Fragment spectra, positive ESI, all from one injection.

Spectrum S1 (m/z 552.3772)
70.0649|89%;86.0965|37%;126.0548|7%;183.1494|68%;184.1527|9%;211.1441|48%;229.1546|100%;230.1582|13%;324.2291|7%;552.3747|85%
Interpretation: C28H50N5O6+; most likely C28H49N5O6 as [M+H]+. No structure assigned. Confidence 0.93. tR 7.5 min.
Candidates for C28H49N5O6 [M+H]+, with the chance of each: CC(C)CC(N)C(=O)N1CCCC1C(=O)NC(CC(C)C)C(=O)N1CCCC1C(=O)NC(CC(C)C)C(=O)O 23%; CCC(C)C(N)C(=O)N1CCCC1C(=O)NC(C(=O)N1CCCC1C(=O)NC(C(=O)O)C(C)CC)C(C)CC (in silico) 8%; other 69%
Peak assignments: 552.3747 precursor; 229.1546 C11H21N2O3+; 211.1441 C11H19N2O2+; 183.1494 C10H19N2O+; 126.0548 C6H8NO2+; 86.0965 C5H12N+; 70.0649 C4H8N+

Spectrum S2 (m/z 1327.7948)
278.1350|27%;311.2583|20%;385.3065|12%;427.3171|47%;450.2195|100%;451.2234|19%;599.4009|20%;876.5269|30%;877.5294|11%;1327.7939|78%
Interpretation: No annotation. tR 11.6 min.

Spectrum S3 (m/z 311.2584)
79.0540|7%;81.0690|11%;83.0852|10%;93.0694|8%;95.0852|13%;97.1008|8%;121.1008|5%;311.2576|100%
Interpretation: The ion is C19H35O3+. Likely class: Glycerolipids. Possibly formed in the source. Confidence 1.00. tR 11.7 min.
Peak assignments: 311.2576 precursor; 121.1008 C9H13+; 97.1008 C7H13+; 95.0852 C7H11+; 93.0694 C7H9+; 83.0852 C6H11+; 81.0690 C6H9+; 79.0540 C6H7+

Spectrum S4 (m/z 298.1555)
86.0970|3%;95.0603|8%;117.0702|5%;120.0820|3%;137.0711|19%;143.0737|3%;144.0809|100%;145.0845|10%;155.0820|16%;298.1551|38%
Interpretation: C17H20N3O2+; most likely C17H19N3O2 as [M+H]+. No structure assigned. Confidence 0.80. tR 6.0 min.
Peak assignments: 298.1551 precursor; 155.0820 C7H11N2O2+; 144.0809 C10H10N+; 137.0711 C7H9N2O+; 117.0702 C9H9+; 95.0603 C5H7N2+

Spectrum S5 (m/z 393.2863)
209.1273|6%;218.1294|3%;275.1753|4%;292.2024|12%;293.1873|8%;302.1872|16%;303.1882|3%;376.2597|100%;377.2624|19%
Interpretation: The ion is C21H37N4O3+. Likely class: Benzene and substituted derivatives. Confidence 0.97. tR 10.6 min.
Peak assignments: 376.2597 C21H34N3O3+ (NH3 lost); 302.1872 C19H26O3+•; 293.1873 C16H25N2O3+; 292.2024 C16H26N3O2+; 209.1273 C11H17N2O2+

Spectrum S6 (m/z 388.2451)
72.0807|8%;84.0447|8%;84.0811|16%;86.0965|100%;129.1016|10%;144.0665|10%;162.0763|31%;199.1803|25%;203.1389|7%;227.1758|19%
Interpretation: C18H34N3O6+; most likely C18H33N3O6 as [M+H]+. No structure assigned. Confidence 0.98. tR 5.1 min.
Peak assignments: 227.1758 C12H23N2O2+; 203.1389 C9H19N2O3+; 199.1803 C11H23N2O+; 162.0763 C6H12NO4+; 129.1016 C6H13N2O+; 86.0965 C5H12N+; 84.0811 C5H10N+; 84.0447 C4H6NO+; 72.0807 C4H10N+

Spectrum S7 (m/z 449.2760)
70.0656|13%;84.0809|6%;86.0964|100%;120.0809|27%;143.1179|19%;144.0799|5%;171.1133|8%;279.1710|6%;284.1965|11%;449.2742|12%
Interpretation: C23H37N4O5+; most likely C23H36N4O5 as [M+H]+. No structure assigned. Confidence 0.99. tR 7.1 min.
Peak assignments: 449.2742 precursor; 284.1965 C14H26N3O3+; 279.1710 C15H23N2O3+; 171.1133 C8H15N2O2+; 144.0799 C10H10N+; 143.1179 C7H15N2O+; 120.0809 C8H10N+; 86.0964 C5H12N+; 84.0809 C5H10N+; 70.0656 C4H8N+

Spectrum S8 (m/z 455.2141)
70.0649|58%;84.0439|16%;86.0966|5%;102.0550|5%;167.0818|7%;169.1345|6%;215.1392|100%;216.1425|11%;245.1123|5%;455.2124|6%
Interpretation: The ion is C20H31N4O8+. Confidence 0.96. tR 2.9 min.
Peak assignments: 455.2124 precursor; 245.1123 C10H17N2O5+; 215.1392 C10H19N2O3+; 167.0818 C8H11N2O2+; 102.0550 C4H8NO2+; 86.0966 C5H12N+; 84.0439 C4H6NO+; 70.0649 C4H8N+

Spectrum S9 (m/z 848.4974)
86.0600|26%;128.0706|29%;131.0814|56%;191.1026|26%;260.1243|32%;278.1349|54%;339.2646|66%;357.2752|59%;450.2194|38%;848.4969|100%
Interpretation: C38H70N7O14+; most likely C38H69N7O14 as [M+H]+. No structure assigned. Confidence 0.90. tR 10.6 min.
Candidates for C38H69N7O14 [M+H]+, with the chance of each: CCCCCCCCCCCC(O)CC(=O)NC(CCCN(O)C(C)=O)C(=O)NC(CCCN(O)C(C)=O)C(=O)NC(CO)C(=O)NC(CCCN(O)C(C)=O)C(=O)O (in silico) 20%; other 80%
Peak assignments: 848.4969 precursor; 339.2646 C19H35N2O3+; 191.1026 C7H15N2O4+; 131.0814 C5H11N2O2+; 128.0706 C6H10NO2+; 86.0600 C4H8NO+

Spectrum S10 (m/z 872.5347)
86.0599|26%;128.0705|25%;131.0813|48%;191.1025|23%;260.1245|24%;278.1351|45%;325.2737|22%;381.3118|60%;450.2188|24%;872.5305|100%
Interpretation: C41H74N7O13+; most likely C41H73N7O13 as [M+H]+. No structure assigned. Confidence 0.92. tR 12.1 min.
Candidates for C41H73N7O13 [M+H]+, with the chance of each: CCCCCCC=CCCCCCCCCC(=O)NC(CCCN(O)C(C)=O)C(=O)NC(CCCN(O)C(C)=O)C(=O)NC(CO)C(=O)NC(CCCN(O)C(C)=O)C(=O)O (in silico) 21%; other 79%
Peak assignments: 872.5305 precursor; 381.3118 C22H41N2O3+; 325.2737 C20H37O3+; 191.1025 C7H15N2O4+; 131.0813 C5H11N2O2+; 128.0705 C6H10NO2+; 86.0599 C4H8NO+

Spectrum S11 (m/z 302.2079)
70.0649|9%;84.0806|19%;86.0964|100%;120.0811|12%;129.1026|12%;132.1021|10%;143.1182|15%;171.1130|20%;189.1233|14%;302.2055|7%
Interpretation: C14H28N3O4+; most likely C14H27N3O4 as [M+H]+. No structure assigned. Confidence 1.00. tR 5.4 min.
Peak assignments: 302.2055 precursor; 189.1233 C8H17N2O3+; 171.1130 C8H15N2O2+; 143.1182 C7H15N2O+; 132.1021 C6H14NO2+; 129.1026 C6H13N2O+; 120.0811 C8H10N+; 86.0964 C5H12N+; 84.0806 C5H10N+; 70.0649 C4H8N+

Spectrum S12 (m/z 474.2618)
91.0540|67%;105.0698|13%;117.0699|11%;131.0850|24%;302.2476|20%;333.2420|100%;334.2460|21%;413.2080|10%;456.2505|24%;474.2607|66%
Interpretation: lysophosphatidylethanolamine; LPE 18:4; C23H40NO7P; [M+H]+. tR 11.4 min.
Peak assignments: 474.2607 precursor; 456.2505 C23H39NO6P+ (H2O lost); 413.2080 C21H34O6P+ (C2H7NO lost); 333.2420 C21H33O3+; 302.2476 C20H32NO+; 131.0850 C10H11+; 117.0699 C9H9+; 105.0698 C8H9+; 91.0540 C7H7+

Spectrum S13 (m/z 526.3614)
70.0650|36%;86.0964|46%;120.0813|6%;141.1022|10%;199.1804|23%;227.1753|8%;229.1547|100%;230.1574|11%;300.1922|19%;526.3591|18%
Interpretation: C26H48N5O6+; most likely C26H47N5O6 as [M+H]+. No structure assigned. Confidence 0.98. tR 6.5 min.
Peak assignments: 526.3591 precursor; 300.1922 C14H26N3O4+; 229.1547 C11H21N2O3+; 227.1753 C12H23N2O2+; 199.1804 C11H23N2O+; 141.1022 C7H13N2O+; 120.0813 C8H10N+; 86.0964 C5H12N+; 70.0650 C4H8N+

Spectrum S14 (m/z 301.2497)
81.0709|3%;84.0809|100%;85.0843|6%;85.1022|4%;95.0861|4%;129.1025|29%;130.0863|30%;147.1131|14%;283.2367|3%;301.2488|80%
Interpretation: Neutral formula C16H32N2O3 ([M+H]+); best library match Lys-C10:0, SMILES CCCCCCCCCC(=O)NC(CCCCN)C(=O)O. Ambiguous: C10:0 N-Acyl Lysine (CCCCCCCCCC(=O)NCCCCC(N)C(=O)O) fits too. tR 8.4 min.
Peak assignments: 301.2488 precursor; 147.1131 C6H15N2O2+; 130.0863 C6H12NO2+; 129.1025 C6H13N2O+; 95.0861 C7H11+; 84.0809 C5H10N+

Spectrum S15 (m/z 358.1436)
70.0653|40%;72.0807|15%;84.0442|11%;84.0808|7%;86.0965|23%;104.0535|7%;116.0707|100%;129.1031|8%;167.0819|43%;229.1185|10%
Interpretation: C15H24N3O5S+; most likely C15H23N3O5S as [M+H]+. No structure assigned. Confidence 0.92. tR 4.7 min.
Candidates, with the chance of each: CSCCC(NC(=O)C1CCC(=O)N1)C(=O)N1CCCC1C(=O)O as [M+H]+ (in silico) 20%; Glu-Met-Pro, CSCCC(NC(=O)C(N)CCC(=O)O)C(=O)N1CCCC1C(=O)O as [M+H-H2O]+ 5%; other 75%
Peak assignments: 229.1185 C10H17N2O4+; 167.0819 C8H11N2O2+; 129.1031 C6H13N2O+; 116.0707 C5H10NO2+; 104.0535 C4H10NS+; 86.0965 C5H12N+; 84.0808 C5H10N+; 84.0442 C4H6NO+; 72.0807 C4H10N+; 70.0653 C4H8N+

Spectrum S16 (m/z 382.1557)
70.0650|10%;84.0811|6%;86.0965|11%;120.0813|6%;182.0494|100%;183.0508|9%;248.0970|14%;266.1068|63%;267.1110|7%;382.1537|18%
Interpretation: C16H24N5O4S+; most likely C16H23N5O4S as [M+H]+. No structure assigned. Likely class: Purine nucleosides. Confidence 0.93. tR 6.7 min.
Candidates for C16H23N5O4S [M+H]+, with the chance of each: CSc1nc(NCC=C(C)CO)c2ncn(C3CC(O)C(CO)O3)c2n1 (in silico) 20%; other 80%
Peak assignments: 382.1537 precursor; 266.1068 C11H16N5OS+; 248.0970 C11H14N5S+; 182.0494 C6H8N5S+; 120.0813 C8H10N+; 86.0965 C5H12N+; 84.0811 C5H10N+; 70.0650 C4H8N+

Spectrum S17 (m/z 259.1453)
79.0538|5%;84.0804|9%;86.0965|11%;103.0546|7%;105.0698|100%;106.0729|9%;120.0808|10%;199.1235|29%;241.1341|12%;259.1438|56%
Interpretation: C15H19N2O2+ fits the precursor and fragments; [M+H]+ of C15H18N2O2. Structure not assigned. tR 5.4 min.
Peak assignments: 259.1438 precursor; 241.1341 C15H17N2O+ (H2O lost); 199.1235 C13H15N2+ (C2H4O2 lost); 120.0808 C8H10N+; 105.0698 C8H9+; 103.0546 C8H7+; 86.0965 C5H12N+; 84.0804 C5H10N+; 79.0538 C6H7+

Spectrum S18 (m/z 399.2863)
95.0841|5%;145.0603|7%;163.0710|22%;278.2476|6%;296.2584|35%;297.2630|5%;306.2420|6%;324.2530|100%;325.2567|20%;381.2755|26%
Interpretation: C21H39N2O5+; most likely C21H38N2O5 as [M+H]+. No structure assigned. Likely class: Carboxylic acids and derivatives. Confidence 0.99. tR 12.5 min.
Peak assignments: 381.2755 C21H37N2O4+ (H2O lost); 324.2530 C19H34NO3+ (C2H5NO2 lost); 306.2420 C19H32NO2+ (C2H7NO3 lost); 296.2584 C18H34NO2+; 278.2476 C18H32NO+; 163.0710 C5H11N2O4+; 145.0603 C5H9N2O3+

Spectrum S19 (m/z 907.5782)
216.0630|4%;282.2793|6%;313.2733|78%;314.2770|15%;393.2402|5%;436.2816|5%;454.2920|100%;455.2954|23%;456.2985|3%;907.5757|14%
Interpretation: The ion is C42H89N2O14P2+. Confidence 1.00. tR 12.7 min.
Peak assignments: 907.5757 precursor; 454.2920 C21H45NO7P+; 436.2816 C21H43NO6P+; 313.2733 C19H37O3+; 282.2793 C18H36NO+; 216.0630 C5H15NO6P+

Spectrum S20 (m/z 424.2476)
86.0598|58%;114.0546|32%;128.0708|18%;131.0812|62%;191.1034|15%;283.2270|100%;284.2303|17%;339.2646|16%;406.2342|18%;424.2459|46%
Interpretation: lysophosphatidylethanolamine; LPE 14:1; C19H38NO7P; [M+H]+. tR 10.7 min.
Peak assignments: 424.2459 precursor; 406.2342 C19H37NO6P+ (H2O lost); 283.2270 C17H31O3+; 128.0708 C6H10NO2+; 114.0546 C5H8NO2+; 86.0598 C4H8NO+

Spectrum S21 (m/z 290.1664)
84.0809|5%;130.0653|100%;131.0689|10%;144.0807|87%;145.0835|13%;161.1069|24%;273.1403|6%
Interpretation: C19H20N3+; most likely C19H19N3 as [M+H]+. No structure assigned. Likely class: Indoles and derivatives. Confidence 0.97. tR 7.9 min.
Peak assignments: 161.1069 C10H13N2+; 144.0807 C10H10N+; 130.0653 C9H8N+; 84.0809 C5H10N+

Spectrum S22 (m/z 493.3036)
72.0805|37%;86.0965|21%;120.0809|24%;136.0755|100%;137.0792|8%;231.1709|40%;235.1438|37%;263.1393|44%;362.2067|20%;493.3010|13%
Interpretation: C25H41N4O6+; most likely C25H40N4O6 as [M+H]+. No structure assigned. Confidence 0.97. tR 6.3 min.
Candidates for C25H40N4O6 [M+H]+, with the chance of each: CCC(C)C(NC(=O)C(NC(=O)C(NC(=O)C(N)Cc1ccc(O)cc1)C(C)C)C(C)C)C(=O)O (in silico) 7%; CC(C)CC(NC(=O)C(NC(=O)C(NC(=O)C(N)Cc1ccc(O)cc1)C(C)C)C(C)C)C(=O)O (in silico) 5%; other 88%
Peak assignments: 493.3010 precursor; 362.2067 C19H28N3O4+; 263.1393 C14H19N2O3+; 235.1438 C13H19N2O2+; 231.1709 C11H23N2O3+; 136.0755 C8H10NO+; 120.0809 C8H10N+; 86.0965 C5H12N+; 72.0805 C4H10N+

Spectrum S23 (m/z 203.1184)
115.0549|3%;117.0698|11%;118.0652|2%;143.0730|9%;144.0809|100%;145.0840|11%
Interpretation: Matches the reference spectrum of N-Acetyltryptamine. Formula C12H14N2O, ion [M+H]+, structure CC(=O)NCCc1c[nH]c2ccccc12. tR 6.3 min.
Peak assignments: 144.0809 C10H10N+ (C2H5NO lost); 118.0652 C8H8N+ (C4H7NO lost); 117.0698 C9H9+ (C3H6N2O lost); 115.0549 C9H7+ (C3H8N2O lost)

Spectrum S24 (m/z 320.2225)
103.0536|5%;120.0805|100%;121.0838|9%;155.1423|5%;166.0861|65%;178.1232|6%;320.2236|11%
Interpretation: C19H30NO3+; most likely C19H29NO3 as [M+H]+. No structure assigned. Likely class: Carboxylic acids and derivatives. Confidence 1.00. tR 12.2 min.
Candidates for C19H29NO3 [M+H]+, with the chance of each: Phe-C10:0, CCCCCCCCCC(=O)NC(Cc1ccccc1)C(=O)O 30%; other 70%
Peak assignments: 320.2236 precursor; 178.1232 C11H16NO+; 166.0861 C9H12NO2+; 155.1423 C10H19O+; 120.0805 C8H10N+; 103.0536 C8H7+

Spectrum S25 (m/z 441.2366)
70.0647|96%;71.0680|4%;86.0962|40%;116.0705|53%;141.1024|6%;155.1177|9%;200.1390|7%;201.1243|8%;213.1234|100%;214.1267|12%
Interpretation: C20H33N4O7+; most likely C20H32N4O7 as [M+H]+. No structure assigned. Confidence 0.98. tR 3.2 min.
Peak assignments: 213.1234 C10H17N2O3+; 201.1243 C9H17N2O3+; 200.1390 C9H18N3O2+; 155.1177 C8H15N2O+; 141.1024 C7H13N2O+; 116.0705 C5H10NO2+; 86.0962 C5H12N+; 70.0647 C4H8N+

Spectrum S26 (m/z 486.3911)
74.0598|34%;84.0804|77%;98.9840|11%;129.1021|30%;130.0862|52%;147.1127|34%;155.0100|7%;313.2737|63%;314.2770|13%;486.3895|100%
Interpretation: C26H52N3O5+; most likely C26H51N3O5 as [M+H]+. No structure assigned. Confidence 0.98. tR 12.5 min.
Candidates for C26H51N3O5 [M+H]+, with the chance of each: CCCCCCCCCCCCCCCC(=O)NC(CCCCN)C(=O)NC(C(=O)O)C(C)O 17%; CCCCCCCCCCCCCCCC(=O)NC(C(=O)NC(CCCCN)C(=O)O)C(C)O (in silico) 7%; CCCCCCCCCCCCCCCC(=O)OC(C)C(N)C(=O)NC(CCCCN)C(=O)O (in silico) 5%; other 71%
Peak assignments: 486.3895 precursor; 313.2737 C19H37O3+; 147.1127 C6H15N2O2+; 130.0862 C6H12NO2+; 129.1021 C6H13N2O+; 84.0804 C5H10N+; 74.0598 C3H8NO+

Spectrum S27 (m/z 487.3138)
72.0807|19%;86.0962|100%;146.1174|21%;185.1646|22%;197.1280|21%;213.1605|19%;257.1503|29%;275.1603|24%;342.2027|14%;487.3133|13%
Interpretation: C23H43N4O7+; most likely C23H42N4O7 as [M+H]+. No structure assigned. Confidence 0.97. tR 6.9 min.
Peak assignments: 487.3133 precursor; 342.2027 C16H28N3O5+; 275.1603 C12H23N2O5+; 257.1503 C12H21N2O4+; 213.1605 C11H21N2O2+; 197.1280 C10H17N2O2+; 185.1646 C10H21N2O+; 146.1174 C7H16NO2+; 86.0962 C5H12N+; 72.0807 C4H10N+

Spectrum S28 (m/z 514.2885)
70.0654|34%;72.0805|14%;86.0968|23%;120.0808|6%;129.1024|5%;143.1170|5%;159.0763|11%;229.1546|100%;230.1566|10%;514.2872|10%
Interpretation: The ion is C23H40N5O8+. Confidence 0.99. tR 5.5 min.
Peak assignments: 514.2872 precursor; 229.1546 C11H21N2O3+; 159.0763 C6H11N2O3+; 143.1170 C7H15N2O+; 129.1024 C6H13N2O+; 120.0808 C8H10N+; 86.0968 C5H12N+; 72.0805 C4H10N+; 70.0654 C4H8N+

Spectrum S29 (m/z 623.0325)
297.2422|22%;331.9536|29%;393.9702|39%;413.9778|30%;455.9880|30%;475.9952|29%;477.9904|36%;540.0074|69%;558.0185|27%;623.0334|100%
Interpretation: No annotation. tR 10.2 min.

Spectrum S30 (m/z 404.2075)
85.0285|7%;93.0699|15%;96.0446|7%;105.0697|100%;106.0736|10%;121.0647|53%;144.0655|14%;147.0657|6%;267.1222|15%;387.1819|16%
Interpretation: The ion is C22H30NO6+. Confidence 1.00. tR 10.2 min.
Peak assignments: 387.1819 C22H27O6+ (NH3 lost); 267.1222 C14H19O5+; 147.0657 C6H11O4+; 121.0647 C8H9O+; 105.0697 C8H9+; 93.0699 C7H9+; 85.0285 C4H5O2+

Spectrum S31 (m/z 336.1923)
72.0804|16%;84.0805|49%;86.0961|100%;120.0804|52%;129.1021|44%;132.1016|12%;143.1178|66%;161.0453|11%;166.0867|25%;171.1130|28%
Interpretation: C17H26N3O4+; most likely C17H25N3O4 as [M+H]+. No structure assigned. Confidence 0.94. tR 5.9 min.
Candidates for C17H25N3O4 [M+H]+, with the chance of each: Gly-Leu-Phe, CC(C)CC(NC(=O)CN)C(=O)NC(Cc1ccccc1)C(=O)O 19%; Leu-Gly-Phe, CC(C)CC(N)C(=O)NCC(=O)NC(Cc1ccccc1)C(=O)O 5%; Val-Ala-Phe, CC(NC(=O)C(N)C(C)C)C(=O)NC(Cc1ccccc1)C(=O)O 4%; other 72%
Peak assignments: 171.1130 C8H15N2O2+; 166.0867 C9H12NO2+; 143.1178 C7H15N2O+; 132.1016 C6H14NO2+; 129.1021 C6H13N2O+; 120.0804 C8H10N+; 86.0961 C5H12N+; 84.0805 C5H10N+; 72.0804 C4H10N+

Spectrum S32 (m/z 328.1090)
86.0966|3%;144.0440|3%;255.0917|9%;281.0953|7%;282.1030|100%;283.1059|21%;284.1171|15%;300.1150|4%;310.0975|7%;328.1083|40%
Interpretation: C20H14N3O2+; most likely C20H13N3O2 as [M+H]+. No structure assigned. Confidence 0.96. tR 7.7 min.
Candidates for C20H13N3O2 [M+H]+, with the chance of each: 1-(1H-indol-3-yl)-9H-pyrido[3,4-b]indole-3-carboxylic acid, O=C(O)c1cc2c([nH]c3ccccc32)c(-c2c[nH]c3ccccc23)n1 45%; Bisindolylmaleimide, O=C1N=C(O)C(c2c[nH]c3ccccc23)=C1c1c[nH]c2ccccc12 7%; 5,8-diphenylpyrido[3,4-d]pyridazine-7-carboxylic acid, O=C(O)c1nc(-c2ccccc2)c2cnncc2c1-c1ccccc1 5%; O=C1NC(O)c2c1c1c3ccccc3[nH]c1c1[nH]c3ccccc3c21 3%; other 40%
Peak assignments: 328.1083 precursor; 310.0975 C20H12N3O+ (H2O lost); 284.1171 C19H14N3+ (CO2 lost); 282.1030 C19H12N3+ (CH2O2 lost); 255.0917 C18H11N2+ (C2H3NO2 lost)

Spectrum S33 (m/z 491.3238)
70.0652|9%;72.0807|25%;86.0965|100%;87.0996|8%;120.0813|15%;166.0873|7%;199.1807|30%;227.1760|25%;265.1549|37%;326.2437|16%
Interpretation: C26H43N4O5+; most likely C26H42N4O5 as [M+H]+. No structure assigned. Confidence 1.00. tR 7.3 min.
Candidates for C26H42N4O5 [M+H]+, with the chance of each: CC(C)CC(N)C(=O)NC(CC(C)C)C(=O)NC(C(=O)NC(Cc1ccccc1)C(=O)O)C(C)C 13%; CCC(C)C(NC(=O)C(N)CC(C)C)C(=O)NC(C(=O)NC(Cc1ccccc1)C(=O)O)C(C)C (in silico) 3%; other 84%
Peak assignments: 326.2437 C17H32N3O3+; 265.1549 C14H21N2O3+; 227.1760 C12H23N2O2+; 199.1807 C11H23N2O+; 120.0813 C8H10N+; 86.0965 C5H12N+; 72.0807 C4H10N+; 70.0652 C4H8N+

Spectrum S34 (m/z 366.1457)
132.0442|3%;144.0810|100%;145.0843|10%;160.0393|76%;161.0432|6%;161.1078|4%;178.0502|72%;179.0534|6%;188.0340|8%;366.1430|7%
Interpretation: C20H20N3O4+; most likely C20H19N3O4 as [M+H]+. No structure assigned. Confidence 0.93. tR 9.6 min.
Peak assignments: 366.1430 precursor; 188.0340 C10H6NO3+; 178.0502 C9H8NO3+; 161.1078 C10H13N2+; 160.0393 C9H6NO2+; 144.0810 C10H10N+

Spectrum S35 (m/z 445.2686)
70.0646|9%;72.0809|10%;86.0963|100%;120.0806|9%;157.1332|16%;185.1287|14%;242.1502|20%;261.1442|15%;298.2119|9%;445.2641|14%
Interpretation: C20H37N4O7+; most likely C20H36N4O7 as [M+H]+. No structure assigned. Confidence 0.94. tR 4.9 min.
Peak assignments: 445.2641 precursor; 298.2119 C15H28N3O3+; 261.1442 C11H21N2O5+; 242.1502 C11H20N3O3+; 185.1287 C9H17N2O2+; 157.1332 C8H17N2O+; 120.0806 C8H10N+; 86.0963 C5H12N+; 72.0809 C4H10N+; 70.0646 C4H8N+

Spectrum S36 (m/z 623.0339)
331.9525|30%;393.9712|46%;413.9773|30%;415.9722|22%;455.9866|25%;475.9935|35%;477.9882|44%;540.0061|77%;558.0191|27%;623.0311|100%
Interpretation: Unknown. tR 6.7 min.

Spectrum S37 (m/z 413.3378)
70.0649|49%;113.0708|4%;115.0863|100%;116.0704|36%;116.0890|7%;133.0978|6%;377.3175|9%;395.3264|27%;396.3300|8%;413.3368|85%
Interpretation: Level 3: related to FA 16:1 amide of ornithine, with +C2H4O (+44.0262 Da). (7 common, 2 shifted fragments) Ion C23H45N2O4+, neutral C23H44N2O4. The formula is firmer than the structure. tR 12.0 min.
Peak assignments: 413.3368 precursor; 395.3264 C23H43N2O3+ (H2O lost); 377.3175 C23H41N2O2+ (2 H2O lost); 133.0978 C5H13N2O2+; 116.0704 C5H10NO2+; 115.0863 C5H11N2O+; 70.0649 C4H8N+

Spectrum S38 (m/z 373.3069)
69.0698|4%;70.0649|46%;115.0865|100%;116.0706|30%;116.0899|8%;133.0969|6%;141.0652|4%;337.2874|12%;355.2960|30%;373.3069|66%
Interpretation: C20H41N2O4+; most likely C20H40N2O4 as [M+H]+. No structure assigned. Likely class: Carboxylic acids and derivatives. Confidence 0.99. tR 11.2 min.
Peak assignments: 373.3069 precursor; 355.2960 C20H39N2O3+ (H2O lost); 133.0969 C5H13N2O2+; 116.0706 C5H10NO2+; 115.0865 C5H11N2O+; 70.0649 C4H8N+

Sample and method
Species: Vibrio coralliilyticus
MS platform: impact II
Extract: dried (lyophilized) material
Material: bacterial culture from coral isolate
MassIVE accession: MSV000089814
